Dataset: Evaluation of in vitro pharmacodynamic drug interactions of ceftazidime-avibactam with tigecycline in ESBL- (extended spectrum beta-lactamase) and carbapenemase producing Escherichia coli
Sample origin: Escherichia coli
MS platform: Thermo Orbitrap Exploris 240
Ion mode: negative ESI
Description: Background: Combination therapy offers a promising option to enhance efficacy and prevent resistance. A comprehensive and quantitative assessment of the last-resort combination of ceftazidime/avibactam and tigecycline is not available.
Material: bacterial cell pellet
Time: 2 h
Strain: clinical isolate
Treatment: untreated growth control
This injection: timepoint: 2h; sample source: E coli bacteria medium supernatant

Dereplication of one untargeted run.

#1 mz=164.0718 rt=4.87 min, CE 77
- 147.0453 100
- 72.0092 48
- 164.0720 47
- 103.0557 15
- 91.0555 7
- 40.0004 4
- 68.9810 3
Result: Fragment formulas: 147.0453 C9H7O2-, 103.0557 C8H7-, 72.0092 C2H2NO2-. C9H11NO2, seen as [M-H]-; assigned to Phenylalanine, NC(Cc1ccccc1)C(=O)O. Class: Carboxylic acids and derivatives.
Structure candidates for C9H11NO2 [M-H]-, most likely first: Phenylalanine, NC(Cc1ccccc1)C(=O)O (0.97); not listed (0.03)

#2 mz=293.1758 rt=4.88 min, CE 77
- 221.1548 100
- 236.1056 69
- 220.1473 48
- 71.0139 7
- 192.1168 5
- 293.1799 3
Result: No confident match or formula.

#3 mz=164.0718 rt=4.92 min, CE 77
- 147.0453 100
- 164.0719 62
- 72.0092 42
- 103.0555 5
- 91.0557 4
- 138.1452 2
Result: Fragment formulas: 147.0453 C9H7O2-, 103.0555 C8H7-, 91.0557 C7H7-, 72.0092 C2H2NO2-. C9H11NO2, seen as [M-H]-; assigned to Phenylalanine, NC(Cc1ccccc1)C(=O)O. Class: Carboxylic acids and derivatives.
Structure candidates for C9H11NO2 [M-H]-, most likely first: Phenylalanine, NC(Cc1ccccc1)C(=O)O (0.97); not listed (0.03)

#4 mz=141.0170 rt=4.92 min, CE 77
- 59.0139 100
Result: Not annotated.

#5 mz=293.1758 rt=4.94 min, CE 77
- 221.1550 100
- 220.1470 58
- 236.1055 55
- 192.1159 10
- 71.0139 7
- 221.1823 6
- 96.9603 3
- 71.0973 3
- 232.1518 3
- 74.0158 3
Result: Unknown.

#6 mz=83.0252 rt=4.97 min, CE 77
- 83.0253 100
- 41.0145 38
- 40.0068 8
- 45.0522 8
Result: The ion is C3H3N2O-.
Structure candidates for C3H4N2O [M-H]-, most likely first: 1,3-Dihydroimidazol-2-one, O=c1[nH]cc[nH]1 (0.28); Cyanoacetamide, N#CCC(N)=O (0.06); 4H-1,3-oxazol-5-imine, N=C1CN=CO1 (0.05); not listed (0.61)

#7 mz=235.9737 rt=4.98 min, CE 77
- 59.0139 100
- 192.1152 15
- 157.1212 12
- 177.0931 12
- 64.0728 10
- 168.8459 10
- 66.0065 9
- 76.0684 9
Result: No annotation.

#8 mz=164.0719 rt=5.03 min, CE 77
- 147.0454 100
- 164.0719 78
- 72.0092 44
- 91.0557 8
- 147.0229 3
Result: Main product ions: 147.0454 C9H7O2-, 91.0557 C7H7-, 72.0092 C2H2NO2-. C9H11NO2, seen as [M-H]-; assigned to Phenylalanine, NC(Cc1ccccc1)C(=O)O. Class: Carboxylic acids and derivatives.
Structure candidates for C9H11NO2 [M-H]-, most likely first: Phenylalanine, NC(Cc1ccccc1)C(=O)O (0.97); not listed (0.03)

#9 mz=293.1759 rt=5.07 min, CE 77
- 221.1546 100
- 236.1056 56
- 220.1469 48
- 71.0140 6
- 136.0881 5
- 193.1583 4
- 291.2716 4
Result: Fragments: 221.1546 C14H21O2-, 71.0140 C3H3O2-. Formula only (level 4): ion C17H25O4-; adduct uncertain.

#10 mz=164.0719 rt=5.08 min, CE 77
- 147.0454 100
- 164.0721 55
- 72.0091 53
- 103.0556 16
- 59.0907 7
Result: C9H11NO2, seen as [M-H]-; assigned to Phenylalanine, NC(Cc1ccccc1)C(=O)O. Class: Carboxylic acids and derivatives.
Structure candidates for C9H11NO2 [M-H]-, most likely first: Phenylalanine, NC(Cc1ccccc1)C(=O)O (0.97); not listed (0.03)

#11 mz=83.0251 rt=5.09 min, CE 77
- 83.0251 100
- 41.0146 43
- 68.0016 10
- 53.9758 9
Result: C3H3N2O-; most likely C3H4N2O as [M-H]-. No structure assigned.
Structure candidates for C3H4N2O [M-H]-, most likely first: N-cyanoacetamide, CC(=O)NC#N (0.29); not listed (0.71)

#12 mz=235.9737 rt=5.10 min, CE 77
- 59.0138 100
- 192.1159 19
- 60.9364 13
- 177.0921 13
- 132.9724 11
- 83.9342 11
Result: No confident match or formula.

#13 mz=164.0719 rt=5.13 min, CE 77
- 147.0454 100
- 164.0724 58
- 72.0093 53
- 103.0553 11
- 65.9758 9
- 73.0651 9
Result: Fragment formulas: 147.0454 C9H7O2-, 103.0553 C8H7-, 72.0093 C2H2NO2-. C9H11NO2, seen as [M-H]-; assigned to Phenylalanine, NC(Cc1ccccc1)C(=O)O. Class: Carboxylic acids and derivatives.
Structure candidates for C9H11NO2 [M-H]-, most likely first: Phenylalanine, NC(Cc1ccccc1)C(=O)O (0.96); not listed (0.04)

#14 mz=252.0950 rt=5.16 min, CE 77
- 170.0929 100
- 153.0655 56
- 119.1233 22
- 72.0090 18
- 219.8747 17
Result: Unknown.

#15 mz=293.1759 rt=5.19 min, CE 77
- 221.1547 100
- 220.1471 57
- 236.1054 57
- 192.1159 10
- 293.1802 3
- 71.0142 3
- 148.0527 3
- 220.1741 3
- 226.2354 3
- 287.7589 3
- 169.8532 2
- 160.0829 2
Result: No confident match or formula.

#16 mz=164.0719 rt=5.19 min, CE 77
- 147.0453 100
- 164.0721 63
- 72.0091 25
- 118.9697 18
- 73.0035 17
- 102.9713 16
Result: Peaks explained: 147.0453 C9H7O2-, 72.0091 C2H2NO2-. C9H10NO2-; most likely C9H11NO2 as [M-H]-. No structure assigned.
Structure candidates for C9H11NO2 [M-H]-, most likely first: Phenylalanine, NC(Cc1ccccc1)C(=O)O (0.45); not listed (0.55)

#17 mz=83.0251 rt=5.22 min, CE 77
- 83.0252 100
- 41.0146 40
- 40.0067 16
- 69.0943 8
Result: The ion is C3H3N2O-.
Structure candidates for C3H4N2O [M-H]-, most likely first: 1,3-Dihydroimidazol-2-one, O=c1[nH]cc[nH]1 (0.10); Cyanoacetamide, N#CCC(N)=O (0.05); 4H-1,3-oxazol-5-imine, N=C1CN=CO1 (0.04); not listed (0.81)

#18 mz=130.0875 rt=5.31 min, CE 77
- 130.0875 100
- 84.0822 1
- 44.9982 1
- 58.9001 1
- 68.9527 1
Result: Fragments: 84.0822 C5H10N-, 44.9982 CHO2-. The ion is C6H12NO2-. Class: Carboxylic acids and derivatives.

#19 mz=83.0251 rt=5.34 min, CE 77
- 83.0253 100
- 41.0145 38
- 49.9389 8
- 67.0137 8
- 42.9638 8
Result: The ion is C3H3N2O-.
Structure candidates for C3H4N2O [M-H]-, most likely first: 1,3-Dihydroimidazol-2-one, O=c1[nH]cc[nH]1 (0.28); 4H-1,3-oxazol-5-imine, N=C1CN=CO1 (0.04); Cyanoacetamide, N#CCC(N)=O (0.03); not listed (0.65)

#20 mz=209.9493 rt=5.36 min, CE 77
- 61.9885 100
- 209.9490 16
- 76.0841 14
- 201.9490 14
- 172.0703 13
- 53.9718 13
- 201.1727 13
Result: No annotation.

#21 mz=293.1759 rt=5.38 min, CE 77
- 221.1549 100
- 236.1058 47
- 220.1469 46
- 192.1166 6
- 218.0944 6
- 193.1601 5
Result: The ion is best explained as C17H25O4-.

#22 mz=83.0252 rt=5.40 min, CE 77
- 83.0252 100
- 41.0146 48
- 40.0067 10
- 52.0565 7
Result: The ion is C3H3N2O-.

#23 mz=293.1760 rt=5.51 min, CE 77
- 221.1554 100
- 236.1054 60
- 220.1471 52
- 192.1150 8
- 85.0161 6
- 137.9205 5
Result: Level 4: C17H25O4-.

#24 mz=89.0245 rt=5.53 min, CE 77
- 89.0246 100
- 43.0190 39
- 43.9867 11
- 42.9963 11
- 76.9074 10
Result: The ion is C3H5O3-.

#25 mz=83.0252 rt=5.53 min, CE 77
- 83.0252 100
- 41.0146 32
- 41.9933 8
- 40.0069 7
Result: The ion is C3H3N2O-.
Structure candidates for C3H4N2O [M-H]-, most likely first: 1,3-Dihydroimidazol-2-one, O=c1[nH]cc[nH]1 (0.28); Cyanoacetamide, N#CCC(N)=O (0.06); 4H-1,3-oxazol-5-imine, N=C1CN=CO1 (0.05); not listed (0.61)

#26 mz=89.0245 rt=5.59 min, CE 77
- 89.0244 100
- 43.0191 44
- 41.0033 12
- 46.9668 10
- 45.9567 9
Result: Assigned ions: 43.0191 C2H3O-, 41.0033 C2HO-. The ion is C3H5O3-.

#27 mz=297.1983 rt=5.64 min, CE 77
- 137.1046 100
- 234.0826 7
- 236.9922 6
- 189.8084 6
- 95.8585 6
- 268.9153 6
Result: No annotation.

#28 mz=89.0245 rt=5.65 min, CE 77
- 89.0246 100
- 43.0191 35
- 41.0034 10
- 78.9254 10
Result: Assigned ions: 43.0191 C2H3O-, 41.0034 C2HO-. The ion is C3H5O3-.

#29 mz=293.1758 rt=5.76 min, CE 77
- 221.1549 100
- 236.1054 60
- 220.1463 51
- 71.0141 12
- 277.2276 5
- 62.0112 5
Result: Fragment formulas: 221.1549 C14H21O2-, 71.0141 C3H3O2-. The ion is best explained as C17H25O4-.
